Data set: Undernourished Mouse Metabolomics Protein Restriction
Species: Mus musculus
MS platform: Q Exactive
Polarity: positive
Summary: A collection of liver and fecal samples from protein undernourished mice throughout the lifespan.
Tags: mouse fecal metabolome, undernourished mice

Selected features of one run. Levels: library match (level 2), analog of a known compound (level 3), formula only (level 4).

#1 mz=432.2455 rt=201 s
DOMINANT [50-100%]: 86.0963 [C5H12N+]
MAJOR [20-50%]: 70.0651 [C4H8N+],72.0807 [C4H10N+],83.0603 [C4H7N2+],84.0443 [C4H6NO+],84.0807 [C5H10N+],132.1018 [C6H14NO2+],140.0706 [C7H10NO2+],184.1080 [C8H14N3O2+],414.2343 [C18H32N5O6+]
Call: Likely formula C18H33N5O7 ([M+H]+, ion C18H34N5O7+).
Chance of each structure for C18H33N5O7 [M+H]+: 0.09 CC(C)CC(NC(=O)C(C)NC(=O)C(NC(=O)C(N)CCC(N)=O)C(C)O)C(=O)O (in silico); 0.03 CCC(C)C(NC(=O)C(C)NC(=O)C(NC(=O)C(N)CCC(N)=O)C(C)O)C(=O)O (in silico); 0.88 something else

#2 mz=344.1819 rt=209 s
DOMINANT [50-100%]: 70.0651 [C4H8N+]
MINOR [5-20%]: 86.0963 [C5H12N+],116.0705 [C5H10NO2+],185.0920,201.1229 [C9H17N2O3+],213.0868 [C9H13N2O4+],344.1802 [C15H26N3O6+ (precursor)]
TRACE [0-5%]: 72.0807 [C4H10N+],84.0807 [C5H10N+],141.1021
Call: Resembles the [M+H]+ spectrum of H-Pro-Val-OH (CC(C)C(NC(=O)C1CCCN1)C(=O)O, m/z 215.1390); the precursor differs by +C5H7NO3. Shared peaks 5, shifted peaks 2. Formula C15H25N3O6, [M+H]+. The link is tentative.

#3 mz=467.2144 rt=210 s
DOMINANT [50-100%]: 70.0651 [C4H8N+],74.0600 [C3H8NO+],84.0443 [C4H6NO+],84.0807 [C5H10N+],86.0964 [C5H12N+],102.0549 [C4H8NO2+],120.0807 [C8H10N+],267.1334 [C13H19N2O4+]
MAJOR [20-50%]: 166.0863 [C9H12NO2+],201.0867 [C8H13N2O4+]
Call: Likely formula C21H30N4O8 ([M+H]+, ion C21H31N4O8+).
Chance of each structure for C21H30N4O8 [M+H]+: 0.46 CC(N)C(=O)NC(CCC(=O)O)C(=O)NC(C(=O)NC(Cc1ccccc1)C(=O)O)C(C)O; 0.54 something else

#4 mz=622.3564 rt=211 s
DOMINANT [50-100%]: 120.0807 [C8H10N+],622.3546 [C29H48N7O8+ (precursor)]
MAJOR [20-50%]: 84.0807 [C5H10N+],86.0963 [C5H12N+],129.1021 [C6H13N2O+],173.1283 [C8H17N2O2+]
MINOR [5-20%]: 84.0443 [C4H6NO+],165.1022 [C9H13N2O+],201.1233 [C9H17N2O3+],258.1446 [C11H20N3O4+]
Call: Likely formula C29H47N7O8 ([M+H]+, ion C29H48N7O8+). Likely class: Polypeptides.
Chance of each structure for C29H47N7O8 [M+H]+: 0.19 CCC(C)C(NC(=O)C(N)CO)C(=O)NC(Cc1ccccc1)C(=O)NC(CCC(N)=O)C(=O)NC(CCCCN)C(=O)O (in silico); 0.81 something else

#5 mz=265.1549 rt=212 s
DOMINANT [50-100%]: 72.0807 [C4H10N+ valine immonium]
MAJOR [20-50%]: 120.0807 [C8H10N+ phenylalanine immonium]
MINOR [5-20%]: 55.0544 [C4H7+],106.0486,166.0861 [C9H12NO2+],265.1553 [C14H21N2O3+ (precursor)]
TRACE [0-5%]: 56.0496 [C3H6N+],86.0964 [C5H12N+]
Call: Level 2: Valylphenylalanine | C14H20N2O3 | [M+H]+ | CC(C)C(N)C(=O)NC(Cc1ccccc1)C(=O)O

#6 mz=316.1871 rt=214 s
DOMINANT [50-100%]: 72.0807 [C4H10N+],102.0913 [C5H12NO+]
MAJOR [20-50%]: 86.0963 [C5H12N+],116.0706 [C5H10NO2+]
MINOR [5-20%]: 70.0651 [C4H8N+],81.0698 [C6H9+],84.0807 [C5H10N+],123.1167 [C9H15+],171.1491 [C9H19N2O+],199.1440 [C10H19N2O2+]
Call: Likely formula C14H25N3O5 ([M+H]+, ion C14H26N3O5+).

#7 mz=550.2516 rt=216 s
DOMINANT [50-100%]: 70.0651 [C4H8N+],187.1075 [C8H15N2O3+]
MAJOR [20-50%]: 120.0807 [C8H10N+],235.1073 [C12H15N2O3+]
MINOR [5-20%]: 72.0807 [C4H10N+],74.0600 [C3H8NO+],86.0964 [C5H12N+],175.0863 [C10H11N2O+],263.1021 [C13H15N2O4+],288.1548 [C12H22N3O5+]
Call: Likely formula C25H35N5O9 ([M+H]+, ion C25H36N5O9+). Likely class: Polypeptides.
Chance of each structure for C25H35N5O9 [M+H]+: 0.19 CC(NC(=O)C1CCCN1C(=O)C(NC(=O)C(Cc1ccccc1)NC(=O)C(N)CC(=O)O)C(C)O)C(=O)O (in silico); 0.81 something else

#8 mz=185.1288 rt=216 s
DOMINANT [50-100%]: 126.0913 [C7H12NO+]
MAJOR [20-50%]: 55.0544 [C4H7+],83.0854 [C6H11+],185.1285 [C9H17N2O2+ (precursor)]
MINOR [5-20%]: 86.0963 [C5H12N+],117.9797,168.1020 [C9H14NO2+]
TRACE [0-5%]: 60.0445,69.0336,116.9718
Call: Composition C9H17N2O2+; not identified further.

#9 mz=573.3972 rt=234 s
DOMINANT [50-100%]: 86.0963 [C5H12N+],573.3968 [C27H53N6O7+ (precursor)]
MAJOR [20-50%]: 84.0807 [C5H10N+],173.1283 [C8H17N2O2+],201.1232 [C9H17N2O3+]
MINOR [5-20%]: 70.0651 [C4H8N+],72.0807 [C4H10N+],129.1021 [C6H13N2O+],147.1127 [C6H15N2O2+],314.2070 [C15H28N3O4+]
Call: Likely formula C27H52N6O7 ([M+H]+, ion C27H53N6O7+). Likely class: Carboxylic acids and derivatives.

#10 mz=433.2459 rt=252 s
DOMINANT [50-100%]: 72.0807 [C4H10N+],120.0807 [C8H10N+]
MAJOR [20-50%]: 70.0652 [C4H8N+],86.0963 [C5H12N+],116.0705 [C5H10NO2+],127.0865 [C6H11N2O+],143.1178 [C7H15N2O+],203.0846 [C16H11+],231.1697 [C11H23N2O3+],263.1388 [C14H19N2O3+]
Call: Likely formula C22H32N4O5 ([M+H]+, ion C22H33N4O5+).
Chance of each structure for C22H32N4O5 [M+H]+: 0.14 CC(N)C(=O)NC(C(=O)NC(Cc1ccccc1)C(=O)N1CCCC1C(=O)O)C(C)C (in silico); 0.86 something else

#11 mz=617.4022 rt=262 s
DOMINANT [50-100%]: 70.0651 [C4H8N+],84.0807 [C5H10N+],86.0963 [C5H12N+]
MAJOR [20-50%]: 129.1022 [C6H13N2O+],617.4012 [C32H53N6O6+ (precursor)]
MINOR [5-20%]: 72.0808 [C4H10N+],120.0807 [C8H10N+],229.1545 [C11H21N2O3+],344.1446 [C12H20N6O6+•],389.2542 [C21H33N4O3+]
Call: Likely formula C32H52N6O6 ([M+H]+, ion C32H53N6O6+). Likely class: Polypeptides.

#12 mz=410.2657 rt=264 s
DOMINANT [50-100%]: 110.0712 [C5H8N3+],410.2639 [C21H36N3O5+ (precursor)]
MINOR [5-20%]: 70.0651 [C4H8N+],83.0602 [C4H7N2+],86.0964 [C5H12N+],93.0446 [C5H5N2+],95.0603 [C5H7N2+],120.0808 [C8H10N+],156.0766 [C6H10N3O2+],364.2581 [C20H34N3O3+]
Call: Likely formula C21H35N3O5 ([M+H]+, ion C21H36N3O5+).
Chance of each structure for C21H35N3O5 [M+H]+: 0.20 O=C(O)CCCCCCCCCCCCCC(=O)NC(Cc1cnc[nH]1)C(=O)O (in silico); 0.80 something else

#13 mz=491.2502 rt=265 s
DOMINANT [50-100%]: 70.0651 [C4H8N+],229.1544 [C11H21N2O3+]
MINOR [5-20%]: 59.0494 [C3H7O+],86.0963 [C5H12N+],120.0808 [C8H10N+],235.1072 [C12H15N2O3+],263.1385 [C14H19N2O3+]
TRACE [0-5%]: 89.0597,103.0752,130.0651 [C9H8N+]
Call: Composition C24H35N4O7+; not identified further.

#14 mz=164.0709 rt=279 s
DOMINANT [50-100%]: 136.0757 [C8H10NO+]
MINOR [5-20%]: 91.0540 [C7H7+],119.0490 [C8H7O+],164.0705 [C9H10NO2+ (precursor)]
TRACE [0-5%]: 118.0651 [C8H8N+]
Call: Composition C9H10NO2+; not identified further.

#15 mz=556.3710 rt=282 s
DOMINANT [50-100%]: 70.0651 [C4H8N+],229.1543 [C11H21N2O3+]
MAJOR [20-50%]: 86.0963 [C5H12N+],187.1440 [C9H19N2O2+],215.1385 [C10H19N2O3+]
MINOR [5-20%]: 74.0599 [C3H8NO+],101.0709 [C4H9N2O+],328.2212,342.2379 [C17H32N3O4+]
TRACE [0-5%]: 142.1224 [C8H16NO+]
Call: Likely formula C27H49N5O7 ([M+H]+, ion C27H50N5O7+). Likely class: Polypeptides.

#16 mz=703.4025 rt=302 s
DOMINANT [50-100%]: 70.0651 [C4H8N+],72.0807 [C4H10N+],201.1230 [C9H17N2O3+],263.1386 [C14H19N2O3+],328.1862 [C15H26N3O5+]
MAJOR [20-50%]: 86.0963 [C5H12N+],229.1179 [C10H17N2O4+]
MINOR [5-20%]: 55.0544 [C4H7+],376.2240,441.2682
Call: Likely formula C35H54N6O9 ([M+H]+, ion C35H55N6O9+). Likely class: Polypeptides.

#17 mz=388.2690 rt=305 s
DOMINANT [50-100%]: 55.0544 [C4H7+],83.0490 [C5H7O+],101.0596 [C5H9O2+],111.0439 [C6H7O2+],317.2104 [C20H29O3+],335.2207 [C20H31O4+],353.2314 [C20H33O5+]
MAJOR [20-50%]: 86.0964,129.0545 [C6H9O3+],181.0856 [C10H13O3+]
Call: Composition C20H38NO6+; not identified further. Likely class: Fatty Acyls.

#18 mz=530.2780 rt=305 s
DOMINANT [50-100%]: 126.0218 [C2H8NO3S+],387.2516 [C24H35O4+],512.2675 [C26H42NO7S+]
MAJOR [20-50%]: 93.0697 [C7H9+],95.0853 [C7H11+]
MINOR [5-20%]: 86.0962 [C5H12N+],105.0697 [C8H9+],107.0856 [C8H11+],133.1011 [C10H13+],159.1166 [C12H15+]
Call: Composition C26H44NO8S+; not identified further.

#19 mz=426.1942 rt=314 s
DOMINANT [50-100%]: 165.0909 [C10H13O2+]
MAJOR [20-50%]: 203.1064 [C13H15O2+],301.1796 [C19H25O3+],426.1939 [C21H32NO6S+ (precursor)]
MINOR [5-20%]: 93.0697 [C7H9+],109.1013 [C8H13+],126.0218 [C2H8NO3S+],137.0960 [C9H13O+],149.0960 [C10H13O+],283.1689 [C19H23O2+]
Call: Composition C21H32NO6S+; not identified further.

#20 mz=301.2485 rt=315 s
DOMINANT [50-100%]: 84.0807 [C5H10N+],301.2480 [C16H33N2O3+ (precursor)]
MAJOR [20-50%]: 129.1021 [C6H13N2O+],130.0862 [C6H12NO2+]
MINOR [5-20%]: 57.0701 [C4H9+],71.0855 [C5H11+],147.1126 [C6H15N2O2+],273.1589
TRACE [0-5%]: 81.0698 [C6H9+],95.0855 [C7H11+]
Call: Likely formula C16H32N2O3 ([M+H]+, ion C16H33N2O3+). Likely class: Carboxylic acids and derivatives.
Chance of each structure for C16H32N2O3 [M+H]+: 0.30 Lys-C10:0, CCCCCCCCCC(=O)NC(CCCCN)C(=O)O; 0.70 something else

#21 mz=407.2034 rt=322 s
DOMINANT [50-100%]: 84.0807 [C5H10N+],123.0803 [C8H11O+]
MAJOR [20-50%]: 95.0855 [C7H11+],129.1021 [C6H13N2O+],171.0835 [C9H15OS+],219.0869 [C10H19OS2+],359.1991 [C17H31N2O4S+]
MINOR [5-20%]: 254.1569 [C14H24NOS+],371.2572,407.2025 [C18H35N2O4S2+ (precursor)]
Call: Likely formula C18H34N2O4S2 ([M+H]+, ion C18H35N2O4S2+). Likely class: Carboxylic acids and derivatives.
Chance of each structure for C18H34N2O4S2 [M+H]+: 0.12 CSCCC(CCCCC(=O)NCCCCC(NC(C)=O)C(=O)O)SC (in silico); 0.88 something else

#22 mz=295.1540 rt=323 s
DOMINANT [50-100%]: 231.1376 [C15H19O2+],259.1323 [C16H19O3+],277.1434 [C16H21O4+]
MAJOR [20-50%]: 93.0698 [C7H9+],165.0906 [C10H13O2+],189.0907 [C12H13O2+],203.1069 [C13H15O2+],241.1222 [C16H17O2+]
MINOR [5-20%]: 215.1062 [C14H15O2+],217.1220 [C14H17O2+]
Call: Likely formula C16H22O5 ([M+H]+, ion C16H23O5+).
Chance of each structure for C16H22O5 [M+H]+: 0.48 Tocopheronic acid, CC1=C(C)C(=O)C(CCC(C)(O)CCC(=O)O)=C(C)C1=O; 0.52 something else

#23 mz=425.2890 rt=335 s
DOMINANT [50-100%]: 353.2467 [C24H33O2+],371.2571 [C24H35O3+]
MINOR [5-20%]: 81.0700 [C6H9+],93.0697 [C7H9+],95.0853 [C7H11+],119.0855 [C9H11+],131.0853 [C10H11+],157.1013 [C12H13+],171.1170 [C13H15+],227.1796 [C17H23+]
Call: Likely formula C24H40O6 ([M+H]+, ion C24H41O6+). Likely class: Steroids and steroid derivatives.
Chance of each structure for C24H40O6 [M+H]+: 0.17 CC(CCC(=O)O)C1CCC2C3C(O)C(O)C4CC(O)CCC4(C)C3CC(O)C12C; 0.12 CC(CCC(=O)O)C1(O)CCC2C3C(O)CC4CC(O)CCC4(C)C3CC(O)C21C; 0.08 CC(CCC(=O)O)C1C(O)CC2C3C(O)CC4CC(O)CCC4(C)C3CC(O)C21C; 0.08 1beta-Hydroxycholic acid, CC(CCC(=O)O)C1CCC2C3C(O)CC4CC(O)CC(O)C4(C)C3CC(O)C12C; 0.55 something else

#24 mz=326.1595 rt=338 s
DOMINANT [50-100%]: 291.1219 [C16H19O5+]
MAJOR [20-50%]: 231.1003,259.0957 [C15H15O4+],277.1057
MINOR [5-20%]: 197.0799 [C10H13O4+],199.0748 [C13H11O2+],217.0851 [C13H13O3+],221.0804 [C12H13O4+],263.1278 [C15H19O4+],309.1322 [C16H21O6+]
Call: Likely formula C16H20O6 ([M+NH4]+, ion C16H24NO6+).
Chance of each structure for C16H20O6 [M+NH4]+: 0.24 COC1=C(OC)C(=O)C(CCC2(C)CCC(=O)O2)=C(C)C1=O; 0.08 COC1=C(OC)C(=O)C(CC=C(C)CCC(=O)O)=C(C)C1=O; 0.08 C=CCC1=C(C(C)(C)CC(=O)O)C(=O)C(OC)=C(OC)C1=O; 0.60 something else

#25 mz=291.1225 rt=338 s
DOMINANT [50-100%]: 259.0955 [C15H15O4+],291.1225 [C16H19O5+ (precursor)]
MAJOR [20-50%]: 166.0859,231.1004 [C14H15O3+]
MINOR [5-20%]: 199.0750 [C13H11O2+],208.0736 [C11H12O4+•],217.0855 [C13H13O3+],221.0801 [C12H13O4+],235.0966 [C13H15O4+],289.0966
Call: Composition C16H19O5+; not identified further.

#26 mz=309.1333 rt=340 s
DOMINANT [50-100%]: 231.1010 [C14H15O3+],259.0965 [C15H15O4+],291.1223 [C16H19O5+]
MAJOR [20-50%]: 143.0856 [C11H11+],197.0805 [C10H13O4+],199.0760 [C13H11O2+],217.0859 [C13H13O3+],263.1269 [C15H19O4+],277.1069 [C15H17O5+]
MINOR [5-20%]: 309.1324 [C16H21O6+ (precursor)]
Call: Composition C16H21O6+; not identified further. Likely class: Prenol lipids.

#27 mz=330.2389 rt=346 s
DOMINANT [50-100%]: 70.0651 [C4H8N+],84.0807,113.0709 [C5H9N2O+],159.0762 [C6H11N2O3+],313.2119
MAJOR [20-50%]: 57.0700 [C4H9+],71.0855 [C5H11+],129.1023
MINOR [5-20%]: 81.0699 [C6H9+],95.0852 [C7H11+]
Call: Level 3: C16H31N3O4 | [M+H]+ | CCCCCCCCCC(=O)NC(CCCNC(N)=O)C(=O)O or isomer

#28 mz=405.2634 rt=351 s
DOMINANT [50-100%]: 405.2627 [C24H37O5+ (precursor)]
MAJOR [20-50%]: 81.0698 [C6H9+],93.0697 [C7H9+],95.0855 [C7H11+]
MINOR [5-20%]: 67.0542 [C5H7+],105.0700 [C8H9+],107.0854 [C8H11+],121.1008 [C9H13+],145.1010 [C11H13+],351.2312 [C24H31O2+]
Call: Composition C24H37O5+; not identified further.

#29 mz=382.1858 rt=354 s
DOMINANT [50-100%]: 197.0807 [C10H13O4+],235.0963 [C13H15O4+],347.1486 [C19H23O6+]
MAJOR [20-50%]: 57.0337 [C3H5O+],157.0855 [C8H13O3+],217.0857 [C13H13O3+],249.1114 [C14H17O4+]
MINOR [5-20%]: 111.0803 [C7H11O+],174.0673 [C11H10O2+•],231.1016 [C14H15O3+]
Call: Likely formula C19H24O7 ([M+NH4]+, ion C19H28NO7+).

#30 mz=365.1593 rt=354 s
DOMINANT [50-100%]: 197.0807 [C10H13O4+],235.0963 [C13H15O4+]
MAJOR [20-50%]: 217.0860 [C13H13O3+],347.1488 [C19H23O6+]
MINOR [5-20%]: 57.0337 [C3H5O+],93.0698 [C7H9+],107.0853 [C8H11+],174.0673 [C11H10O2+•],202.0624 [C12H10O3+•],231.1005 [C14H15O3+]
Call: Composition C19H25O7+; not identified further.
